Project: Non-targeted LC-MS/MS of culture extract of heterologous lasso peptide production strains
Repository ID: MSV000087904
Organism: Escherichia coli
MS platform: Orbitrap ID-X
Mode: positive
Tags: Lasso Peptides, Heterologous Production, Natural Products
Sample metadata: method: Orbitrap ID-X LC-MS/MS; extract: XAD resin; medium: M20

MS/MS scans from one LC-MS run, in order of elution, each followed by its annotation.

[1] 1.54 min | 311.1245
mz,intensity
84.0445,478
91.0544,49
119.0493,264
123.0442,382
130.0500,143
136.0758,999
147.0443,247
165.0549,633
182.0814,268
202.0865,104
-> Neutral formula C14H18N2O6 ([M+H]+); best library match Glutamyltyrosine, SMILES NC(CCC(=O)NC(Cc1ccc(O)cc1)C(=O)O)C(=O)O. Class: Carboxylic acids and derivatives.
Fragment ions: 202.0865 C12H12NO2+; 182.0814 C9H12NO3+ (*NC(Cc1ccc(O)cc1)C(=O)O); 165.0549 C9H9O3+ (*C(Cc1ccc(O)cc1)C(=O)O); 147.0443 C9H7O2+; 136.0758 C8H10NO+ tyrosine immonium; 130.0500 C5H8NO3+ (*C(=O)CCC(N)C(=O)O); 123.0442 C7H7O2+; 119.0493 C8H7O+; 91.0544 C7H7+ benzyl/tropylium; 84.0445 C4H6NO+

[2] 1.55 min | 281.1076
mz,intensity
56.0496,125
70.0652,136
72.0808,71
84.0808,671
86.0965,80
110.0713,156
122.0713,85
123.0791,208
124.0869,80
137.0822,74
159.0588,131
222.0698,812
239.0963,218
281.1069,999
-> The ion is best explained as C12H17N4O2S+.
Fragment ions: 281.1069 precursor; 239.0963 C10H15N4OS+; 222.0698 C10H12N3OS+; 159.0588 C6H11N2OS+; 137.0822 C6H9N4+; 124.0869 C6H10N3+; 123.0791 C6H9N3+•; 122.0713 C6H8N3+; 110.0713 C5H8N3+; 86.0965 C5H12N+; 84.0808 C5H10N+; 72.0808 C4H10N+; 70.0652 C4H8N+; 56.0496 C3H6N+

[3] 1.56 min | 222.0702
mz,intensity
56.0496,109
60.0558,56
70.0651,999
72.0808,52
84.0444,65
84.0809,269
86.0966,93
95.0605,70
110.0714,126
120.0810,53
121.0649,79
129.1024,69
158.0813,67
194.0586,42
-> The ion is best explained as C10H12N3OS+. May be an in-source fragment of 2.
Fragment ions: 121.0649 C8H9O+; 120.0810 C8H10N+; 110.0714 C5H8N3+; 95.0605 C5H7N2+; 84.0444 C4H6NO+; 70.0651 C4H8N+; 56.0496 C3H6N+

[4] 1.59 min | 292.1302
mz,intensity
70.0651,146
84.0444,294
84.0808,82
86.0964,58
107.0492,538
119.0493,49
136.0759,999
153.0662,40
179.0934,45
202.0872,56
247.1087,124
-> Ion formula C14H18N3O4+; adduct and structure open. Likely class: Carboxylic acids and derivatives. (p = 1.00).
Chance of each structure for C14H17N3O4 [M+H]+: NC(=O)CCC1NC(=O)C(Cc2ccc(O)cc2)NC1=O (in silico), p=0.12; not listed, p=0.88
Fragment ions: 247.1087 C13H15N2O3+; 202.0872 C12H12NO2+; 153.0662 C7H9N2O2+; 136.0759 C8H10NO+; 119.0493 C8H7O+; 107.0492 C7H7O+; 86.0964 C5H12N+; 84.0808 C5H10N+; 84.0444 C4H6NO+; 70.0651 C4H8N+

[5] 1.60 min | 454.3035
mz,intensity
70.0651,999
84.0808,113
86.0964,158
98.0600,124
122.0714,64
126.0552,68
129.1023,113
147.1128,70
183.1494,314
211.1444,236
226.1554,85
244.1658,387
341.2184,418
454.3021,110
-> Ion C22H40N5O5+, likely [M+H]+ of C22H39N5O5; structure open. Likely class: Polypeptides. (p = 0.98).
Chance of each structure for C22H39N5O5 [M+H]+: CCC(C)C(N)C(=O)N1CCCC1C(=O)N1CCCC1C(=O)NC(CCCCN)C(=O)O (in silico), p=0.20; not listed, p=0.80
Fragment ions: 454.3021 precursor; 341.2184 C16H29N4O4+; 244.1658 C11H22N3O3+; 226.1554 C11H20N3O2+; 211.1444 C11H19N2O2+; 183.1494 C10H19N2O+; 147.1128 C6H15N2O2+; 129.1023 C6H13N2O+; 126.0552 C6H8NO2+; 122.0714 C6H8N3+; 98.0600 C5H8NO+; 86.0964 C5H12N+; 84.0808 C5H10N+; 70.0651 C4H8N+

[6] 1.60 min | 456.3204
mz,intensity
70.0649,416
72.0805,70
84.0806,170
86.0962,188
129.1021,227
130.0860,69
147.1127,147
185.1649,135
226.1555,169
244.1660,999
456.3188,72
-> Ion formula C22H42N5O5+; adduct and structure open. Likely class: Polypeptides. (p = 1.00).
Fragment ions: 456.3188 precursor; 244.1660 C11H22N3O3+; 226.1555 C11H20N3O2+; 185.1649 C10H21N2O+; 147.1127 C6H15N2O2+; 130.0860 C6H12NO2+; 129.1021 C6H13N2O+; 86.0962 C5H12N+; 84.0806 C5H10N+; 72.0805 C4H10N+; 70.0649 C4H8N+

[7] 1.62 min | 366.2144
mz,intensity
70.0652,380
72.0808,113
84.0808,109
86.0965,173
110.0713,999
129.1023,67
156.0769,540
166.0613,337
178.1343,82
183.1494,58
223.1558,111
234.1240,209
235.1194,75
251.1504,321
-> Ion C17H28N5O4+, likely [M+H]+ of C17H27N5O4; structure open. (p = 0.94).
Chance of each structure for C17H27N5O4 [M+H]+: CC(C)CC(N)C(=O)N1CCCC1C(=O)NC(Cc1cnc[nH]1)C(=O)O, p=0.49; CCC(C)C(N)C(=O)N1CCCC1C(=O)NC(Cc1cnc[nH]1)C(=O)O, p=0.06; not listed, p=0.45
Fragment ions: 251.1504 C12H19N4O2+; 235.1194 C11H15N4O2+; 234.1240 C12H16N3O2+; 223.1558 C11H19N4O+; 183.1494 C10H19N2O+; 178.1343 C10H16N3+; 166.0613 C7H8N3O2+; 156.0769 C6H10N3O2+; 129.1023 C6H13N2O+; 110.0713 C5H8N3+; 86.0965 C5H12N+; 84.0808 C5H10N+; 72.0808 C4H10N+; 70.0652 C4H8N+

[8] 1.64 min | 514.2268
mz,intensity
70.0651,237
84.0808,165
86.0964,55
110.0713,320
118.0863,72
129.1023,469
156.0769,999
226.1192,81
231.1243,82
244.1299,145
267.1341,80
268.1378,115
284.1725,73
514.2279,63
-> Ion C20H32N7O9+, likely [M+H]+ of C20H31N7O9; structure open. Likely class: Polypeptides. (p = 0.98).
Chance of each structure for C20H31N7O9 [M+H]+: NCCCCC(NC(=O)C(CC(=O)O)NC(=O)C(N)CC(=O)O)C(=O)NC(Cc1cnc[nH]1)C(=O)O (in silico), p=0.10; not listed, p=0.90
Fragment ions: 514.2279 precursor; 284.1725 C12H22N5O3+; 267.1341 C13H19N2O4+; 231.1243 C12H15N4O+; 226.1192 C10H16N3O3+; 156.0769 C6H10N3O2+; 129.1023 C6H13N2O+; 118.0863 C5H12NO2+; 110.0713 C5H8N3+; 86.0964 C5H12N+; 84.0808 C5H10N+; 70.0651 C4H8N+
